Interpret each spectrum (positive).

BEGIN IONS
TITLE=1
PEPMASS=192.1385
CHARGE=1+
119.0493 100 C8H7O+ (C4H11N lost)
192.1385 85 C12H18NO+ (precursor)
128.0195 21
120.0527 8
100.0757 7 C5H10NO+ (C7H8 lost)
135.1171 6 C10H15+ (C2H3NO lost)
129.0202 4
109.0648 4
146.0966 4
100.0244 3
END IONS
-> Ion formula C12H18NO+; adduct and structure open. Class: Benzene and substituted derivatives. tR 4.0 min.

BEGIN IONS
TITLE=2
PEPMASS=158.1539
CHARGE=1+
158.1539 100 C9H20NO+ (precursor)
102.0914 40 C5H12NO+ (C4H8 lost)
57.0703 10 C4H9+ (C5H11NO lost)
125.0027 9
106.9920 8
72.0810 6 C4H10N+ (C5H10O lost)
97.0076 5
112.1121 4 C7H14N+ (C2H6O lost)
90.9766 4
98.0964 2 C6H12N+ (C3H8O lost)
END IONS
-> Ion formula C9H20NO+; adduct and structure open. tR 4.1 min.

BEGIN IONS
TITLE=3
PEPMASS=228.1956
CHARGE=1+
95.0855 100 C7H11+ (C6H15NO2 lost)
109.1013 54 C8H13+ (C5H13NO2 lost)
175.1483 47 C13H19+ (2 H2O + NH3 lost)
81.0700 42 C6H9+ (C7H17NO2 lost)
83.0856 39 C6H11+ (C7H15NO2 lost)
67.0546 32 C5H7+ (C8H19NO2 lost)
133.1014 24 C10H13+ (C3H13NO2 lost)
55.0547 21 C4H7+ (C9H19NO2 lost)
193.1590 19 C13H21O+ (H2O + NH3 lost)
97.1012 18 C7H13+ (C6H13NO2 lost)
END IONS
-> Ion formula C13H26NO2+; adduct and structure open. Class: Fatty Acyls. tR 4.1 min.

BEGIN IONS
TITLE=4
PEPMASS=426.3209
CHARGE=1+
355.2630 100 C24H35O2+ (H9NO3 lost)
356.2664 31
373.2735 29 C24H37O3+ (2 H2O + NH3 lost)
374.2768 9
213.1639 8 C16H21+
337.2525 7 C24H33O+ (H11NO4 lost)
159.1168 7 C12H15+
245.1535 6
145.1013 5 C11H13+
319.2420 5
END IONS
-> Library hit: cholic acid; C24H40O5; [M+NH4]+; C12(C)CCC(O)CC1CC(O)C1C2CC(O)C2(C)C(C(C)CCC(=O)O)CCC12. Belongs to Lipids and lipid-like molecules / Steroids and steroid derivatives. tR 4.3 min.

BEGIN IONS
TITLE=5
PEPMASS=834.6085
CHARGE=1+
355.2630 100 C24H35O2+
373.2735 56 C24H37O3+
356.2664 24
374.2769 14
426.3211 10 C24H44NO5+
337.2525 6 C24H33O+
319.2419 5 C24H31+
245.1535 4 C16H21O2+
213.1640 4 C16H21+
391.2843 3
END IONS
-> Ion formula C48H84NO10+; adduct and structure open. tR 4.3 min.

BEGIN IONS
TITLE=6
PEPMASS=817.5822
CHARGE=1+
355.2631 100 C24H35O2+
373.2736 39 C24H37O3+
356.2664 23
374.2769 10
337.2527 7 C24H33O+
213.1640 6 C16H21+
245.1535 5 C16H21O2+
319.2421 5 C24H31+
159.1168 5 C12H15+
145.1014 4
END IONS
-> Ion formula C48H81O10+; adduct and structure open. Class: Steroids and steroid derivatives. tR 4.3 min.
Candidates for C24H40O5 [2M+H]+, with the chance of each: 0.30 cholic acid, CC(CCC(=O)O)C1CCC2C3C(O)CC4CC(O)CCC4(C)C3CC(O)C12C; 0.70 other

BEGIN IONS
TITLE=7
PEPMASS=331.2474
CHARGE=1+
295.2267 100 C18H31O3+ (2 H2O lost)
277.2162 56 C18H29O2+ (3 H2O lost)
113.0962 55 C7H13O+
121.1014 49 C9H13+
95.0855 40 C7H11+
85.1013 39 C6H13+
81.0700 30 C6H9+
139.1120 26 C9H15O+ (C9H20O4 lost)
185.1178 25
69.0701 23 C5H9+
END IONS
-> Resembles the [M+H]+ spectrum of FA 18:1;O2 (m/z 315.2530); the precursor differs by +O. (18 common, 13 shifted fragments) So [M+H]+ of C18H34O5. The formula is firmer than the structure. tR 4.5 min.

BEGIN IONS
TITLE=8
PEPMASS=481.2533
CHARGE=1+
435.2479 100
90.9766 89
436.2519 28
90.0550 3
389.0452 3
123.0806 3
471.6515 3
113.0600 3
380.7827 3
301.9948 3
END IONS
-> Not annotated. tR 4.6 min.

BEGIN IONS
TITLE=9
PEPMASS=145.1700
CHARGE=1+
100.1121 100 C6H14N+ (C2H7N lost)
121.9663 58
123.9646 22
103.9556 17
72.0810 13 C4H10N+ (C4H11N lost)
62.9294 11
101.1155 10
58.0656 9 C3H8N+ (C5H13N lost)
105.9538 6
99.0440 5
END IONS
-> C8H21N2+; most likely C8H20N2 as [M+H]+. No structure assigned. Class: Organonitrogen compounds. tR 4.8 min.

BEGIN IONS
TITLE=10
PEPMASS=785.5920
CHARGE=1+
357.2786 100 C24H37O2+
358.2819 24
161.1324 12 C12H17+
135.1170 11 C10H15+
175.1482 10 C13H19+
149.1325 9 C11H17+
81.0700 9 C6H9+
215.1794 8 C16H23+
147.1170 8 C11H15+
339.2682 7 C24H35O+
END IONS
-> Ion formula C48H81O8+; adduct and structure open. Class: Steroids and steroid derivatives. tR 4.9 min.
Candidates for C24H40O4 [2M+H]+, with the chance of each: 0.30 Deoxycholic acid, CC(CCC(=O)O)C1CCC2C3CCC4CC(O)CCC4(C)C3CC(O)C12C; 0.14 ChenoDeoxyCholic acid, CC(CCC(=O)O)C1CCC2C3C(O)CC4CC(O)CCC4(C)C3CCC12C; 0.07 Hyodeoxycholic acid, CC(CCC(=O)O)C1CCC2C3CC(O)C4CC(O)CCC4(C)C3CCC12C; 0.04 1beta,3alpha-Dihydroxy-5beta-cholan-24-oic Acid, CC(CCC(=O)O)C1CCC2C3CCC4CC(O)CC(O)C4(C)C3CCC12C; 0.04 CC(CCC(=O)O)C1CCC2C3CCC4CC(O)CCC4(C)C3C(O)CC12C; 0.41 other

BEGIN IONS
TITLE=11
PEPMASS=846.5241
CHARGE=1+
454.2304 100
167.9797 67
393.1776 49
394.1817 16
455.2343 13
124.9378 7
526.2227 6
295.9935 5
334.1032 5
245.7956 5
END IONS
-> Unassigned. tR 4.9 min.

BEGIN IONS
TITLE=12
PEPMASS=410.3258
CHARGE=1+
357.2786 100 C24H37O2+ (2 H2O + NH3 lost)
358.2819 29
339.2681 14 C24H35O+ (H9NO3 lost)
215.1793 10 C16H23+ (C8H21NO4 lost)
135.1170 10 C10H15+
81.0700 8 C6H9+
161.1324 8 C12H17+
95.0855 8 C7H11+
149.1325 8 C11H17+
195.1382 7 C12H19O2+
END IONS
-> Putatively Deoxycholic acid (C24H40O4, [M+NH4]+): CC(CCC(=O)O)C1CCC2C3CCC4CC(O)CCC4(C)C3CC(O)C12C Ambiguous: ChenoDeoxyCholic acid (CC(CCC(=O)O)C1CCC2C3C(O)CC4CC(O)CCC4(C)C3CCC12C) fits too. tR 4.9 min.

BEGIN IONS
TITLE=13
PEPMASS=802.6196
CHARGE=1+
357.2787 100 C24H37O2+
358.2821 26
339.2682 14 C24H35O+
215.1796 7 C16H23+
195.1384 6 C12H19O2+
375.2891 6 C24H39O3+
161.1324 5 C12H17+
135.1171 5 C10H15+
243.2107 5 C18H27+
321.2576 4 C24H33+
END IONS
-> Ion formula C48H84NO8+; adduct and structure open. Another ion of the same compound would help confirm this. tR 5.0 min.

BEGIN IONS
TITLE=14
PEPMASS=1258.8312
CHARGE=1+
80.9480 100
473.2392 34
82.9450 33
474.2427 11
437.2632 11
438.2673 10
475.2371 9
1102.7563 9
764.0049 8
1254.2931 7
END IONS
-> No annotation. tR 5.0 min.

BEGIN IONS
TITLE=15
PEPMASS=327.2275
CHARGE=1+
194.1180 100 C11H16NO2+ (C6H15NO2 lost)
268.1906 26 C15H26NO3+ (C2H5NO lost)
121.1014 21 C9H13+
212.1285 20 C11H18NO3+ (C6H13NO lost)
176.1073 18 C11H14NO+ (C6H17NO3 lost)
69.0702 12 C5H9+
166.1228 12 C10H16NO+ (C7H15NO3 lost)
149.0961 10 C10H13O+ (C7H18N2O3 lost)
195.1213 10
167.1070 9 C10H15O2+ (C7H16N2O2 lost)
END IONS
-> C17H31N2O4+; most likely C17H27NO4 as [M+NH4]+. No structure assigned. tR 5.3 min.

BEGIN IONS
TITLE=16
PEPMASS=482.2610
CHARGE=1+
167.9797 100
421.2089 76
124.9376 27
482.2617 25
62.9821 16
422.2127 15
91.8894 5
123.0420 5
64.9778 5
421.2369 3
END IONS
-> No confident match or formula. tR 5.4 min.

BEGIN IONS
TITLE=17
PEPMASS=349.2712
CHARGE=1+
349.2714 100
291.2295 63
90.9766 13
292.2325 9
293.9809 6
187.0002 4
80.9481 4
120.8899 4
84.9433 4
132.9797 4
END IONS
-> Not annotated. tR 5.6 min.

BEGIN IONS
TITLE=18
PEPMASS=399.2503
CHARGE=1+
199.0734 100 C6H16O5P+
57.0703 73 C4H9+ (piece *CCCC)
55.0547 36 C4H7+
101.0962 35 C6H13O+ (piece *CCOCCCC)
83.0856 32 C6H11+
299.1616 30 C12H28O6P+ (piece *OP(=O)(OCCOCCCC)OCCOCCCC)
143.0105 20 C2H8O5P+
98.9842 17 H4O4P+
125.0001 8 C2H6O4P+
59.0496 7 C3H7O+
END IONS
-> [M+H]+ of C18H39O7P: Tri(butoxyethyl)phosphate, CCCCOCCOP(=O)(OCCOCCCC)OCCOCCCC. tR 5.6 min.
Candidates for C18H39O7P [M+H]+, with the chance of each: 0.96 Tri(butoxyethyl)phosphate, CCCCOCCOP(=O)(OCCOCCCC)OCCOCCCC; 0.04 other

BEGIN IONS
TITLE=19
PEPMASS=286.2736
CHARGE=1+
109.1013 100 C8H13+ (C9H23NO2 lost)
123.1169 89 C9H15+ (C8H21NO2 lost)
269.2474 72 C17H33O2+ (NH3 lost)
69.0702 52 C5H9+
137.1328 33 C10H17+ (C7H19NO2 lost)
127.1119 33 C8H15O+ (C9H21NO lost)
95.0855 32 C7H11+ (C10H25NO2 lost)
233.2265 27 C17H29+ (2 H2O + NH3 lost)
149.1325 27 C11H17+ (C6H19NO2 lost)
82.9449 23
END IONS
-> C17H36NO2+; most likely C17H32O2 as [M+NH4]+. No structure assigned. tR 5.7 min.

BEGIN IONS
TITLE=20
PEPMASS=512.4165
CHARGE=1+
89.0597 100 C4H9O2+
133.0862 61 C6H13O3+
327.2014 33 C14H31O8+ (C12H27N lost)
177.1122 14 C8H17O4+
328.2054 5
90.0631 5
134.0896 4
87.0442 4 C4H7O2+
198.9746 4
239.1494 2
END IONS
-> C26H58NO8+; most likely C26H54O8 as [M+NH4]+. No structure assigned. Class: Organooxygen compounds. tR 5.9 min.
Candidates for C26H54O8 [M+NH4]+, with the chance of each: 0.30 Dodecylheptaglycol, CCCCCCCCCCCCOCCOCCOCCOCCOCCOCCOCCO; 0.05 CCCCCCCCCCC(C)OCCOCCOCCOCCOCCOCCOCCO (in silico); 0.65 other

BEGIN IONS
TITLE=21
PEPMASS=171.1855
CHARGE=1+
100.1121 100 C6H14N+ (C4H9N lost)
86.0965 10 C5H12N+ (C5H11N lost)
128.1436 10 C8H18N+ (C2H5N lost)
101.1155 7
89.0710 6
171.1856 6 C10H23N2+ (precursor)
72.0810 6 C4H10N+ (C6H13N lost)
149.9406 4
72.0446 4
130.0615 3
END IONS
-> C10H23N2+; most likely C10H22N2 as [M+H]+. No structure assigned. tR 6.1 min.

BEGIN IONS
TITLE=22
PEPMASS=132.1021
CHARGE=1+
86.0965 100 C5H12N+ (CH2O2 lost)
88.0042 21
97.0095 12
89.0020 11
115.9642 9
98.0072 7
87.0998 6
117.9596 5
69.0702 3
132.1020 3 C6H14NO2+ (precursor)
END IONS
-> C6H14NO2+; most likely C6H13NO2 as [M+H]+. No structure assigned. Class: Carboxylic acids and derivatives. tR 6.1 min.
Candidates for C6H13NO2 [M+H]+, with the chance of each: 0.13 Leucine, CC(C)CC(N)C(=O)O; 0.06 Isoleucine, CCC(C)C(N)C(=O)O; 0.04 Norleucine, CCCCC(N)C(=O)O; 0.77 other

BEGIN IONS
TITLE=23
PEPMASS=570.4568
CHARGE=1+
89.0597 100 C4H9O2+
133.0862 63 C6H13O3+
177.1123 13 C8H17O4+
371.2273 10 C16H35O9+ (C13H29N lost)
90.0630 5
87.0441 5 C4H7O2+
134.0894 4
372.2324 2
283.1751 2
57.0703 2
END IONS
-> C29H64NO9+; most likely C29H60O9 as [M+NH4]+. No structure assigned. Class: Organooxygen compounds. tR 6.2 min.
Candidates for C29H60O9 [M+NH4]+, with the chance of each: 0.26 CCCCCCCCCCCC(C)OCCOCCOCCOCCOCCOCCOCCOCCO; 0.14 CCCCCCCCCCCCCOCCOCCOCCOCCOCCOCCOCCOCCO; 0.04 CCCCCCCCCCC(CC)OCCOCCOCCOCCOCCOCCOCCOCCO (in silico); 0.03 CCCCCCC(CCCCCC)OCCOCCOCCOCCOCCOCCOCCOCCO (in silico); 0.53 other

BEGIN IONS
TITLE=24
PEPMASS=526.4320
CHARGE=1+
89.0597 100
133.0861 61
327.2010 23 C14H31O8+ (C13H29N lost)
177.1124 12
328.2047 5
90.0631 5
134.0894 4
283.1747 3
87.0439 3
239.1485 2
END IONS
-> C27H60NO8+; most likely C27H56O8 as [M+NH4]+. No structure assigned. tR 6.2 min.
Candidates for C27H56O8 [M+NH4]+, with the chance of each: 0.19 CCCCCCCCCCCCCOCCOCCOCCOCCOCCOCCOCCO; 0.10 CCCCCCCCCCCC(C)OCCOCCOCCOCCOCCOCCOCCO (in silico); 0.71 other

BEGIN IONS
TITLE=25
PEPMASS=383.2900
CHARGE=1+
194.1179 100 C11H16NO2+ (C10H23NO2 lost)
212.1283 50 C11H18NO3+ (C10H21NO lost)
176.1071 20 C11H14NO+
121.1013 17 C9H13+
167.1067 15 C10H15O2+
149.0962 12 C10H13O+
195.1213 12
166.1227 12 C10H16NO+
134.0966 11 C9H12N+
148.1122 9 C10H14N+
END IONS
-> C21H39N2O4+; most likely C21H35NO4 as [M+NH4]+. No structure assigned. tR 6.3 min.

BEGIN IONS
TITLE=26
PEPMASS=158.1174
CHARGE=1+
112.1121 100 C7H14N+ (CH2O2 lost)
90.9766 59
86.0964 36 C5H12N+ (C3H4O2 lost)
102.0550 24 C4H8NO2+ (C4H8 lost)
56.0499 23 C3H6N+ (C5H10O2 lost)
72.0810 19 C4H10N+ (C4H6O2 lost)
158.1177 16 C8H16NO2+ (precursor)
98.0964 14 C6H12N+ (C2H4O2 lost)
70.0654 14 C4H8N+ (C4H8O2 lost)
69.0702 10 C5H9+ (C3H7NO2 lost)
END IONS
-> C8H16NO2+; most likely C8H15NO2 as [M+H]+. No structure assigned. Class: Carboxylic acids and derivatives. tR 6.3 min.
Candidates for C8H15NO2 [M+H]+, with the chance of each: 0.11 2-(ethenylamino)-4-methylpentanoic acid, C=CNC(CC(C)C)C(=O)O; 0.11 2-methyl-4-(2-methylpropyl)-1,3-oxazolidin-5-one, CC(C)CC1NC(C)OC1=O; 0.78 other

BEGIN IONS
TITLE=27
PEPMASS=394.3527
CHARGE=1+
89.0597 100
195.1231 92 C8H19O5+ (C13H29N lost)
133.0862 52
57.0705 10 C4H9+
107.0704 10 C4H11O3+
71.0858 9 C5H11+
177.1127 8
394.3470 8
90.9768 8
151.0970 7 C6H15O4+
END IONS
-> C21H48NO5+; most likely C21H44O5 as [M+NH4]+. No structure assigned. Class: Organooxygen compounds. tR 6.4 min.
Candidates for C21H44O5 [M+NH4]+, with the chance of each: 0.30 2-[2-[2-(2-tridecoxyethoxy)ethoxy]ethoxy]ethanol, CCCCCCCCCCCCCOCCOCCOCCOCCO; 0.05 2-[2-[2-[2-(11-methyldodecoxy)ethoxy]ethoxy]ethoxy]ethanol, CC(C)CCCCCCCCCCOCCOCCOCCOCCO; 0.65 other

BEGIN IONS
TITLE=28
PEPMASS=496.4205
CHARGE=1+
89.0597 100
133.0862 59
283.1749 40 C12H27O7+
177.1124 16
284.1786 5
90.0631 4
134.0894 3
195.1233 3
123.0421 2
57.0704 2
END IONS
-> C26H58NO7+; most likely C26H54O7 as [M+NH4]+. No structure assigned. Class: Organooxygen compounds. tR 6.6 min.
Candidates for C26H54O7 [M+NH4]+, with the chance of each: 0.30 3,6,9,12,15,18-Hexaoxadotriacontan-1-ol, CCCCCCCCCCCCCCOCCOCCOCCOCCOCCOCCO; 0.07 CCCCCCCCCCCCC(C)OCCOCCOCCOCCOCCOCCO (in silico); 0.63 other

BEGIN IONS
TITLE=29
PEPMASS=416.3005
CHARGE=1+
153.0547 100 C8H9O3+
171.0653 37 C8H11O4+
227.1279 19 C12H19O4+ (C10H23NO2 lost)
119.0858 12 C9H11+
125.0603 8 C7H9O2+
154.0580 8
283.1909 5 C16H27O4+ (C6H15NO2 lost)
71.0858 4 C5H11+
172.0685 4
81.0700 3
END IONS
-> Ion formula C22H42NO6+; adduct and structure open. Class: Carboxylic acids and derivatives. tR 6.7 min.

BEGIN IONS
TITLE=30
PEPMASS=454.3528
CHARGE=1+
259.2419 100 C19H31+ (C7H17NO5 lost)
177.1640 30 C13H21+
260.2448 21
135.1169 18 C10H15+
89.0598 12
189.1639 11 C14H21+
133.0862 10
90.9766 9
83.0858 7 C6H11+
331.2628 6
END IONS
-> C26H48NO5+; most likely C26H44O5 as [M+NH4]+. No structure assigned. Class: Prenol lipids. tR 6.7 min.
Candidates for C26H44O5 [M+NH4]+, with the chance of each: 0.12 CC(C)C1=CC2CCC3C(C)(C(=O)OCCOCCOCCO)CCCC3(C)C2CC1 (in silico); 0.88 other

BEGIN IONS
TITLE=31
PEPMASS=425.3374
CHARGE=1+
222.1125 100 C12H16NO3+
194.1180 67 C11H16NO2+
240.1229 49 C12H18NO4+ (C12H27N lost)
176.1072 24 C11H14NO+
166.1228 17 C10H16NO+
71.0859 16 C5H11+
57.0704 14 C4H9+
223.1160 13
121.1014 10 C9H13+
149.0963 10 C10H13O+
END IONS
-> C24H45N2O4+; most likely C24H41NO4 as [M+NH4]+. No structure assigned. tR 6.9 min.

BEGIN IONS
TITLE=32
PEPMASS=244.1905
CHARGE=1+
163.1481 100 C12H19+ (CH7NO3 lost)
226.1802 91 C13H24NO2+ (H2O lost)
83.0857 82 C6H11+ (C7H15NO3 lost)
81.0700 72 C6H9+ (C7H17NO3 lost)
181.1588 71 C12H21O+ (CH5NO2 lost)
97.1013 60 C7H13+ (C6H13NO3 lost)
107.0857 47 C8H11+ (C5H15NO3 lost)
95.0855 43 C7H11+ (C6H15NO3 lost)
121.1014 41 C9H13+ (C4H13NO3 lost)
69.0702 34 C5H9+ (C8H17NO3 lost)
END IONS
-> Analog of Brassylic acid (O=C(O)CCCCCCCCCCCC(=O)O); mass difference -0.9840, +HN -O. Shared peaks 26, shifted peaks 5. So [M+H]+ of C13H25NO3. The link is tentative. tR 6.9 min.

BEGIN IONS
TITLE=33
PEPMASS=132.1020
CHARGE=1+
86.0965 100 C5H12N+ (CH2O2 lost)
88.0043 36
97.0096 20
115.9642 16
89.0020 15
98.0073 10
117.9596 8
87.0998 6
65.0264 5
92.0369 4
END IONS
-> C6H14NO2+; most likely C6H13NO2 as [M+H]+. No structure assigned. Class: Carboxylic acids and derivatives. tR 7.1 min.
Candidates for C6H13NO2 [M+H]+, with the chance of each: 0.13 Leucine, CC(C)CC(N)C(=O)O; 0.06 Isoleucine, CCC(C)C(N)C(=O)O; 0.04 Norleucine, CCCCC(N)C(=O)O; 0.77 other

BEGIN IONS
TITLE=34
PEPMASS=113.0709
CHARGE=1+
83.0604 100 C4H7N2+ (CH2O lost)
70.0654 40 C4H8N+ (HNCO lost)
113.0710 24 C5H9N2O+ (precursor)
96.0807 21
95.0603 21 C5H7N2+ (H2O lost)
71.0606 17 C3H7N2+ (C2H2O lost)
58.0656 15 C3H8N+ (C2HNO lost)
54.0343 14 C3H4N+ (C2H5NO lost)
72.0810 11
97.0760 10
END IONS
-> C5H9N2O+; most likely C5H8N2O as [M+H]+. No structure assigned. tR 7.2 min.

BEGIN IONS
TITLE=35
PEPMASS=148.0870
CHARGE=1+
67.0294 100 C3H3N2+ (C5H7N lost)
148.0871 45 C8H10N3+ (precursor)
107.0604 24 C6H7N2+ (C2H3N lost)
122.0714 18 C6H8N3+ (C2H2 lost)
108.0682 17 C6H8N2+•
66.0342 12 C4H4N+ (C4H6N2 lost)
105.0699 11
109.0761 8 C6H9N2+ (C2HN lost)
140.0823 7
108.0557 7 C5H6N3+ (C3H4 lost)
END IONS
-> Ion formula C8H10N3+; adduct and structure open. tR 7.2 min.

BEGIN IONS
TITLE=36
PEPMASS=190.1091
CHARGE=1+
149.0823 100 C7H9N4+ (C2H3N lost)
148.0871 31 C8H10N3+ (CH2N2 lost)
67.0294 31 C3H3N2+ (C6H9N3 lost)
190.1091 21 C9H12N5+ (precursor)
107.0605 13 C6H7N2+ (C3H5N3 lost)
108.0557 12 C5H6N3+ (C4H6N2 lost)
110.0715 12 C5H8N3+ (C4H4N2 lost)
80.0497 12 C5H6N+ (C4H6N4 lost)
146.0966 11
173.0828 10 C9H9N4+ (NH3 lost)
END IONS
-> Ion formula C9H12N5+; adduct and structure open. tR 7.4 min.

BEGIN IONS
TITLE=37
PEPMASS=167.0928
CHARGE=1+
125.0824 100 C5H9N4+ (C2H2O lost)
124.0872 32 C6H10N3+ (HNCO lost)
120.0810 10
167.0930 9 C7H11N4O+ (precursor)
109.0762 7 C6H9N2+ (CH2N2O lost)
126.0857 6
150.1028 6
59.0609 5 C2H7N2+ (C5H4N2O lost)
111.0918 5 C6H11N2+ (CN2O lost)
126.1029 4
END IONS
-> C7H11N4O+; most likely C7H10N4O as [M+H]+. No structure assigned. tR 7.4 min.
Candidates for C7H10N4O [M+H]+, with the chance of each: 0.06 CC(=O)Nc1nc(C)nc(C)n1 (in silico); 0.05 CC(=O)Nc1nnc(C)c(C)n1 (in silico); 0.04 N-[6-(methylamino)pyrimidin-4-yl]acetamide, CNc1cc(NC(C)=O)ncn1; 0.85 other

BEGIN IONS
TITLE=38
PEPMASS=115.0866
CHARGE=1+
70.0654 100 C4H8N+ (CH3NO lost)
73.0763 62 C3H9N2+ (C2H2O lost)
72.0810 41 C4H10N+ (HNCO lost)
97.0761 24 C5H9N2+ (H2O lost)
56.0500 20 C3H6N+ (C2H5NO lost)
98.0965 17
58.0656 12 C3H8N+ (C2H3NO lost)
115.0867 12 C5H11N2O+ (precursor)
59.0370 7
84.0639 7
END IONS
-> C5H11N2O+; most likely C5H10N2O as [M+H]+. No structure assigned. tR 7.4 min.

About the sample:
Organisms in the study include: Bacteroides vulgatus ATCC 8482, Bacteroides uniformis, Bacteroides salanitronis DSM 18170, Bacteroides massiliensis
Instrument: Q Exactive
Preparation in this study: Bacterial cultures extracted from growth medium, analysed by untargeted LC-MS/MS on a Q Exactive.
Treatment: bile acids added
Material: bacterial culture
Strain: Fusobacterium mortiferum
Time: 72 h
Data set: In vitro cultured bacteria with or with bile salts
